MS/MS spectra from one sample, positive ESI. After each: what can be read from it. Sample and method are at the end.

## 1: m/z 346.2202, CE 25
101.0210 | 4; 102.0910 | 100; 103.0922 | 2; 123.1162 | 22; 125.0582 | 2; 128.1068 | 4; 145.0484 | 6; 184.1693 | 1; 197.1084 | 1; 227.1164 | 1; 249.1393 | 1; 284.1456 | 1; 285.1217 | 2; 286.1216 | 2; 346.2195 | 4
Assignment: Ion C17H32NO6+, likely [M+H]+ of C17H31NO6; structure open. (p = 0.98). tR 4.4 min.
Chance of each structure for C17H31NO6 [M+H]+: CC1(C)CC(OC(=O)CCC(=O)OCCO)CC(C)(C)N1CCO (in silico) (16%); CC1(C)CC(OCCOC(=O)CCC(=O)O)CC(C)(C)N1CCO (in silico) (5%); other (79%)
Assigned peaks: 102.0910 C5H12NO+; 123.1162 C9H15+; 145.0484 C6H9O4+; 346.2195 C17H32NO6+ (precursor)

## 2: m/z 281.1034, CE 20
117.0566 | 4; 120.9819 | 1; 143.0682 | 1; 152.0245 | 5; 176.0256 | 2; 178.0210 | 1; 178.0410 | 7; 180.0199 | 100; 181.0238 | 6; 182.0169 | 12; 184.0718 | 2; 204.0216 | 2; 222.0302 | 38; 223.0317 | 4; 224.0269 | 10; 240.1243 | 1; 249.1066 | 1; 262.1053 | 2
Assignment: Composition C14H18ClN2O2+; not identified further. Class: Carboxylic acids and derivatives. (p = 0.94). tR 4.4 min.
Assigned peaks: 152.0245 C8H7ClN+; 178.0410 C10H9ClN+; 180.0199 C9H7ClNO+; 222.0302 C11H9ClNO2+

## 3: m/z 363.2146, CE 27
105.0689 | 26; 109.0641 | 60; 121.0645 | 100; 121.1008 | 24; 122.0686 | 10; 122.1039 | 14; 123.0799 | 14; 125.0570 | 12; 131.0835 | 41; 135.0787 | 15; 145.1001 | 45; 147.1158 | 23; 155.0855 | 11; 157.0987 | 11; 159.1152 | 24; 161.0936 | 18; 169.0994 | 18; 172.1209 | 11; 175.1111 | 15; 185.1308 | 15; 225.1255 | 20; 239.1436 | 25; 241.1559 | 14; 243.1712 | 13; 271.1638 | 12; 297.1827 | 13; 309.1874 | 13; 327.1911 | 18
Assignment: [M+H]+ of C21H30O5: Hydrocortisone, CC12CCC(=O)C=C1CCC1C2C(O)CC2(C)C1CCC2(O)C(=O)CO, or an isomer much like it. Class: Steroids and steroid derivatives. (p = 0.94). tR 4.4 min.
Chance of each structure for C21H30O5 [M+H]+: Hydrocortisone, CC12CCC(=O)C=C1CCC1C2C(O)CC2(C)C1CCC2(O)C(=O)CO (38%); CC12CCC(=O)C=C1CCC1C2C(O)CC2(C=O)C(C(O)CO)CCC12 (16%); CC12CCC(=O)C=C1CCC1(O)C2CCC2(C)C1CCC2(O)C(=O)CO (10%); CC12CCC(=O)C=C1CCC1C3CCC(O)(C(=O)CO)C3(C)CCC12O (8%); CC12CCC(=O)C=C1CCC1C2CCC2(C)C1C(O)CC2(O)C(=O)CO (6%); other (22%)
Assigned peaks: 105.0689 C8H9+; 109.0641 C7H9O+; 121.0645 C8H9O+; 121.1008 C9H13+; 123.0799 C8H11O+; 135.0787 C9H11O+; 145.1001 C11H13+; 147.1158 C11H15+; 159.1152 C12H15+; 169.0994 C13H13+; 175.1111 C12H15O+; 185.1308 C14H17+; 241.1559 C17H21O+; 297.1827 C20H25O2+

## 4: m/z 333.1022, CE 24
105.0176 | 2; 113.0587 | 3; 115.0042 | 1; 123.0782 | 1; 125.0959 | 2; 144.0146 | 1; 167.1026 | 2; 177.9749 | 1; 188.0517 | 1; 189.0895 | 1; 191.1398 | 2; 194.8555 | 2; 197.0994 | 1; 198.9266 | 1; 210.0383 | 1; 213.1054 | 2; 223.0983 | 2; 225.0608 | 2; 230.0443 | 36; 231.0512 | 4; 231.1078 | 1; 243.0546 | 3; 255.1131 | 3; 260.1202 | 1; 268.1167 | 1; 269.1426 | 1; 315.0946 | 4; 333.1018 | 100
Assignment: No confident match or formula. tR 4.5 min.

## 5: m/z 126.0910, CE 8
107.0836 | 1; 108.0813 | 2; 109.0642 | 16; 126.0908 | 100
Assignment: Composition C7H12NO+; not identified further. (p = 0.97). tR 4.6 min.
Assigned peaks: 109.0642 C7H9O+; 126.0908 C7H12NO+ (precursor)

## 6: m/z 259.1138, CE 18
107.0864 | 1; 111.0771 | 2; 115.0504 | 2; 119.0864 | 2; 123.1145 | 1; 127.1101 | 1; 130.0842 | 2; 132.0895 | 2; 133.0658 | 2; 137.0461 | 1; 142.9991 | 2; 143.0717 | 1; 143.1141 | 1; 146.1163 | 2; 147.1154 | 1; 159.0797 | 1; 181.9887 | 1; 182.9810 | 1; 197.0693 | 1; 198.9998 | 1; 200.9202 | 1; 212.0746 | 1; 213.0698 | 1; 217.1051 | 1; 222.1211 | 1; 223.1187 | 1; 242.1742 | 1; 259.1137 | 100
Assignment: No confident match or formula. tR 4.6 min.

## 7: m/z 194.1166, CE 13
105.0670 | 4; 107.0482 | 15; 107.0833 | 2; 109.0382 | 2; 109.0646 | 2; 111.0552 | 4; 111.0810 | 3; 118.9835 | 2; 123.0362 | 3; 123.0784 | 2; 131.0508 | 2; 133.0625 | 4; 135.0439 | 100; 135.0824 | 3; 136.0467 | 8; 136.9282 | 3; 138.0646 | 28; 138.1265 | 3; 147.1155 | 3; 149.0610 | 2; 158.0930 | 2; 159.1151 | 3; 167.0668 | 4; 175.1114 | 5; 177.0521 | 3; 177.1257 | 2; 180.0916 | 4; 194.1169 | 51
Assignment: Composition C11H16NO2+; not identified further. (p = 0.99). tR 4.8 min.
Assigned peaks: 107.0482 C7H7O+; 135.0439 C8H7O2+; 194.1169 C11H16NO2+ (precursor)

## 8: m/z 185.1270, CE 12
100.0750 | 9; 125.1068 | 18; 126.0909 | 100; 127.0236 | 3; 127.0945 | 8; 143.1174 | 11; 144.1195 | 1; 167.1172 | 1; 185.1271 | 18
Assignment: Composition C9H17N2O2+; not identified further. Class: Pyrrolidines. (p = 1.00). tR 4.8 min.
Assigned peaks: 100.0750 C5H10NO+; 125.1068 C7H13N2+; 126.0909 C7H12NO+; 143.1174 C7H15N2O+; 185.1271 C9H17N2O2+ (precursor)

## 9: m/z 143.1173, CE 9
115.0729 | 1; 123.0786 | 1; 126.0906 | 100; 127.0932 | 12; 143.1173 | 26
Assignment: Composition C7H15N2O+; not identified further. Possibly formed in the source. (p = 0.99). tR 4.9 min.
Assigned peaks: 126.0906 C7H12NO+; 143.1173 C7H15N2O+ (precursor)

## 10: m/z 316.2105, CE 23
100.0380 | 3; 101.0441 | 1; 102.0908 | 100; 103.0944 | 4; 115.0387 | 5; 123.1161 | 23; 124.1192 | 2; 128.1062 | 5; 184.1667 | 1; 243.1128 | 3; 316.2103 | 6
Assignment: Ion C16H30NO5+, likely [M+H]+ of C16H29NO5; structure open. Class: Fatty Acyls. (p = 0.91). tR 5.0 min.
Chance of each structure for C16H29NO5 [M+H]+: COC(=O)CCC(=O)OCCN1C(C)(C)CC(O)CC1(C)C (8%); CC1(C)CC(OC(=O)CCCC(=O)O)CC(C)(C)N1CCO (in silico) (3%); COC(=O)CCC(=O)OC1CC(C)(C)N(CCO)C(C)(C)C1 (in silico) (3%); other (86%)
Assigned peaks: 102.0908 C5H12NO+; 115.0387 C5H7O3+; 123.1161 C9H15+; 128.1062 C7H14NO+; 316.2103 C16H30NO5+ (precursor)

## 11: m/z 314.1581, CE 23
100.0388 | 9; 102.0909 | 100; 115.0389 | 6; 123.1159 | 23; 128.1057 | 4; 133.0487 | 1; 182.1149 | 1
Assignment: C15H24NO6+ fits the precursor and fragments; [M+H]+ of C15H23NO6. Structure not assigned. tR 5.0 min.
Assigned peaks: 100.0388 C4H6NO2+; 102.0909 C5H12NO+; 115.0389 C5H7O3+; 123.1159 C9H15+; 128.1057 C7H14NO+

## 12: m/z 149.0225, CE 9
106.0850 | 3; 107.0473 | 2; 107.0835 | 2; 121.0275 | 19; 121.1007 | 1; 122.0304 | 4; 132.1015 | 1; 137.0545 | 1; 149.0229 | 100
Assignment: Composition C8H5O3+; not identified further. (p = 1.00). tR 5.1 min.
Assigned peaks: 121.0275 C7H5O2+; 149.0229 C8H5O3+ (precursor)

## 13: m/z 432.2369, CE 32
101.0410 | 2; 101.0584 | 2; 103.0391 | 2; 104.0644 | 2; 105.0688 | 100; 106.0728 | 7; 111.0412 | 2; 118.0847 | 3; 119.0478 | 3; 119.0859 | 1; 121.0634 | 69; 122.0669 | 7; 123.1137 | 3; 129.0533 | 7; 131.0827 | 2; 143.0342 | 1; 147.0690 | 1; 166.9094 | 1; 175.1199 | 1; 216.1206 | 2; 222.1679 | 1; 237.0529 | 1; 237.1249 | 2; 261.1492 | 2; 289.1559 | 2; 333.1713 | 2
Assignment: Ion C24H34NO6+, likely [M+NH4]+ of C24H30O6; structure open. (p = 0.98). tR 5.1 min.
Assigned peaks: 105.0688 C8H9+; 121.0634 C8H9O+; 129.0533 C6H9O3+

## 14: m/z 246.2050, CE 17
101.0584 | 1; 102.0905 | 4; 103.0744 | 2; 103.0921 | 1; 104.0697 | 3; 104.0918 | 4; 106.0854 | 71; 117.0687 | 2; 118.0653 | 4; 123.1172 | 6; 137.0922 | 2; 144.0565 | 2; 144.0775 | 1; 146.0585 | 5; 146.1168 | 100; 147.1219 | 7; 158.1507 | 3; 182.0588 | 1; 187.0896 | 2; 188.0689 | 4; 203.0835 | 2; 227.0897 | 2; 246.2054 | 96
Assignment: Ion C13H28NO3+, likely [M+H]+ of C13H27NO3; structure open. (p = 0.95). tR 5.1 min.
Chance of each structure for C13H27NO3 [M+H]+: CC1(C)CC(O)CC(C)(C)N1CCOCCO (in silico) (17%); CC(C)(O)CON1C(C)(C)CC(O)CC1(C)C (9%); other (74%)
Assigned peaks: 106.0854 C4H12NO2+; 146.1168 C7H16NO2+; 246.2054 C13H28NO3+ (precursor)

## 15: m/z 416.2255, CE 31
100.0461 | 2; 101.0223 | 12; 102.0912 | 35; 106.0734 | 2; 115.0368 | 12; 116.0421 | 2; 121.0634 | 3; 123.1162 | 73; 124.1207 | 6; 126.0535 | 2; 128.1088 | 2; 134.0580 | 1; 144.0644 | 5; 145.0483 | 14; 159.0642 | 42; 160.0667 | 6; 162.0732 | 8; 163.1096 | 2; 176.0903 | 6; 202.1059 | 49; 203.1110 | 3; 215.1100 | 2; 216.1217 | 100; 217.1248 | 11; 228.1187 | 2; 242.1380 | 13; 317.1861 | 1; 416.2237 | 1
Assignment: Ion C20H34NO8+, likely [M+H]+ of C20H33NO8; structure open. (p = 0.97). tR 5.2 min.
Chance of each structure for C20H33NO8 [M+H]+: COC(=O)CCC(=O)OCCN1C(C)(C)CC(OC(=O)CCC(=O)O)CC1(C)C (in silico) (17%); other (83%)
Assigned peaks: 101.0223 C4H5O3+; 102.0912 C5H12NO+; 123.1162 C9H15+; 144.0644 C6H10NO3+; 145.0483 C6H9O4+; 159.0642 C7H11O4+; 176.0903 C7H14NO4+; 202.1059 C9H16NO4+; 216.1217 C10H18NO4+; 242.1380 C12H20NO4+; 416.2237 C20H34NO8+ (precursor)

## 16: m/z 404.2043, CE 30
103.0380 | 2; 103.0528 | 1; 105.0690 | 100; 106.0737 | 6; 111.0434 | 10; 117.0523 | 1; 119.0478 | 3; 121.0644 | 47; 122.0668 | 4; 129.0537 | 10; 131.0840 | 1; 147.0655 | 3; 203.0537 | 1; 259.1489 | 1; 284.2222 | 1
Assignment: Ion C22H30NO6+, likely [M+NH4]+ of C22H26O6; structure open. (p = 0.95). tR 5.3 min.
Chance of each structure for C22H26O6 [M+NH4]+: Cc1ccc(C2OC3COC(c4ccc(C)cc4)OC3C(C(O)CO)O2)cc1 (47%); Cc1ccc(C2OCC(C(O)C(O)C3COC(c4ccc(C)cc4)O3)O2)cc1 (9%); Cc1ccccc1C1OC2COC(c3ccccc3C)OC2C(C(O)CO)O1 (4%); Cc1ccc(C2OCC(C3OC(c4ccc(C)cc4)OC3C(O)CO)O2)cc1 (3%); other (37%)
Assigned peaks: 105.0690 C8H9+; 111.0434 C6H7O2+; 121.0644 C8H9O+; 129.0537 C6H9O3+

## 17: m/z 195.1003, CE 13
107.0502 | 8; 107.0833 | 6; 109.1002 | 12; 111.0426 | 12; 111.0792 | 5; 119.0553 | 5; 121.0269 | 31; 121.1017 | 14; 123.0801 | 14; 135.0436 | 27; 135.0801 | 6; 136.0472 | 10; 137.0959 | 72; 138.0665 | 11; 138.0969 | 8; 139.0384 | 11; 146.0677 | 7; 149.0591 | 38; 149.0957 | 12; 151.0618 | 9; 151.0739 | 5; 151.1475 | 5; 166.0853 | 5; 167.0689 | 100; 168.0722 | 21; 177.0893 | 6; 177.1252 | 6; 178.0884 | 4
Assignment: Composition C11H15O3+; not identified further. (p = 0.99). tR 5.3 min.
Assigned peaks: 109.1002 C8H13+; 111.0426 C6H7O2+; 111.0792 C7H11O+; 121.0269 C7H5O2+; 123.0801 C8H11O+; 135.0436 C8H7O2+; 135.0801 C9H11O+; 137.0959 C9H13O+; 138.0665 C8H10O2+•; 139.0384 C7H7O3+; 149.0591 C9H9O2+; 149.0957 C10H13O+; 151.0739 C9H11O2+; 167.0689 C9H11O3+; 177.0893 C11H13O2+

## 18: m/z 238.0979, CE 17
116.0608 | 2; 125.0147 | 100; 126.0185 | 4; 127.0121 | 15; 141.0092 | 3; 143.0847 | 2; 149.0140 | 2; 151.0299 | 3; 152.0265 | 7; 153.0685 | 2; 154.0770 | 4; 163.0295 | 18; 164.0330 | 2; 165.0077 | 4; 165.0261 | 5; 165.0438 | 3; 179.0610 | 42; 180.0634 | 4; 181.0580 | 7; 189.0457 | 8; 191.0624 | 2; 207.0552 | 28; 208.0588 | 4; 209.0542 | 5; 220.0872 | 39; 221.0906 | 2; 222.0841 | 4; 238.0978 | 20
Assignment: [M+H]+ of C13H16ClNO: Ketamine, CNC1(c2ccccc2Cl)CCCCC1=O. Class: Benzene and substituted derivatives. (p = 0.94). tR 5.4 min.
Chance of each structure for C13H16ClNO [M+H]+: Ketamine, CNC1(c2ccccc2Cl)CCCCC1=O (94%); other (6%)
Assigned peaks: 125.0147 C7H6Cl+ chlorobenzyl; 163.0295 C10H8Cl+; 179.0610 C11H12Cl+; 189.0457 C12H10Cl+; 207.0552 C12H12ClO+; 220.0872 C13H15ClN+; 238.0978 C13H17ClNO+ (precursor)

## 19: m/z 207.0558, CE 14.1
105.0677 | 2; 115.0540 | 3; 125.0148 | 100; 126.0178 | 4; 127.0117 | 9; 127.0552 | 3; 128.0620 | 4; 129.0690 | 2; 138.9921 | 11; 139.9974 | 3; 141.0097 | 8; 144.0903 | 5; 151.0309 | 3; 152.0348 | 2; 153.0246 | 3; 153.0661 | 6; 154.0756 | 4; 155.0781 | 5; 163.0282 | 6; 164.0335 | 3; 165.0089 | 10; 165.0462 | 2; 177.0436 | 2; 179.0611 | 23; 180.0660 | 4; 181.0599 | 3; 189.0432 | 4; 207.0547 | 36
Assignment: Composition C12H12ClO+; not identified further. Possibly formed in the source. (p = 0.98). tR 5.5 min.
Assigned peaks: 125.0148 C7H6Cl+; 141.0097 C7H6ClO+; 165.0089 C9H6ClO+; 179.0611 C11H12Cl+; 207.0547 C12H12ClO+ (precursor)

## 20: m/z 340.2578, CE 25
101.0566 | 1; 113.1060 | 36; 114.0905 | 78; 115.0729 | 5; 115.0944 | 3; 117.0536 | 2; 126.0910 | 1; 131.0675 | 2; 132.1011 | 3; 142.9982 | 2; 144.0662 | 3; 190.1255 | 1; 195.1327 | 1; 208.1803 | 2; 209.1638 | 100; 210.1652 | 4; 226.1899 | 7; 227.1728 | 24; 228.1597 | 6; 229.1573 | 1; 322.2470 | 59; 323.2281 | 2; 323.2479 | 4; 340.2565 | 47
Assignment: Ion C18H34N3O3+, likely [M+H]+ of C18H33N3O3; structure open. Class: Lactams. (p = 0.90). tR 5.5 min.
Chance of each structure for C18H33N3O3 [M+H]+: O=C1CCCCCNC(=O)CCCCCNC(=O)CCCCCN1 (57%); other (43%)
Assigned peaks: 113.1060 C6H13N2+; 114.0905 C6H12NO+; 209.1638 C12H21N2O+; 226.1899 C12H24N3O+; 227.1728 C12H23N2O2+; 322.2470 C18H32N3O2+; 340.2565 C18H34N3O3+ (precursor)

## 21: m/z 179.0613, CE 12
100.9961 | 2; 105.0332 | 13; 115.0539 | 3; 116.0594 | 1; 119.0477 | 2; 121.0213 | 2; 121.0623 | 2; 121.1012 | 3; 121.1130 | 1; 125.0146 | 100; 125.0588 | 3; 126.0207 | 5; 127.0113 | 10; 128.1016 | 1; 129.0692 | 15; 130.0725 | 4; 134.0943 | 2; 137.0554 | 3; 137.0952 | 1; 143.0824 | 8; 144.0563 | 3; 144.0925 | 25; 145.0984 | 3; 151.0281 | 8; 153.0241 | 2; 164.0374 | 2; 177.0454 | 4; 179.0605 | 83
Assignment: Composition C11H12Cl+; not identified further. Class: Benzene and substituted derivatives. (p = 0.95). tR 5.5 min.
Assigned peaks: 125.0146 C7H6Cl+; 129.0692 C10H9+; 144.0925 C11H12+•; 179.0605 C11H12Cl+ (precursor)

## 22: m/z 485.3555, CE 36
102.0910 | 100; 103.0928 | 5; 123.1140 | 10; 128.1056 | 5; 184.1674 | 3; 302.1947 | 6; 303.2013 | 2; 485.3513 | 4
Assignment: Ion C26H49N2O6+, likely [M+H]+ of C26H48N2O6; structure open. Class: Piperidines. (p = 0.98). tR 5.5 min.
Chance of each structure for C26H48N2O6 [M+H]+: CC1(C)CC(OC(=O)CCC(=O)OC2CC(C)(C)N(CCO)C(C)(C)C2)CC(C)(C)N1CCO (60%); CCON1C(C)(C)CC(OC(=O)CCC(=O)OC2CC(C)(C)N(OCC)C(C)(C)C2)CC1(C)C (4%); other (36%)
Assigned peaks: 102.0910 C5H12NO+; 128.1056 C7H14NO+; 302.1947 C15H28NO5+; 485.3513 C26H49N2O6+ (precursor)

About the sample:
Source: Homo sapiens
Instrument: Agilent 6550 QTOF
Run details: material: follicular fluid; method: RPLC positive mode; fertility status: Control; sample source: Follicular fluid
Data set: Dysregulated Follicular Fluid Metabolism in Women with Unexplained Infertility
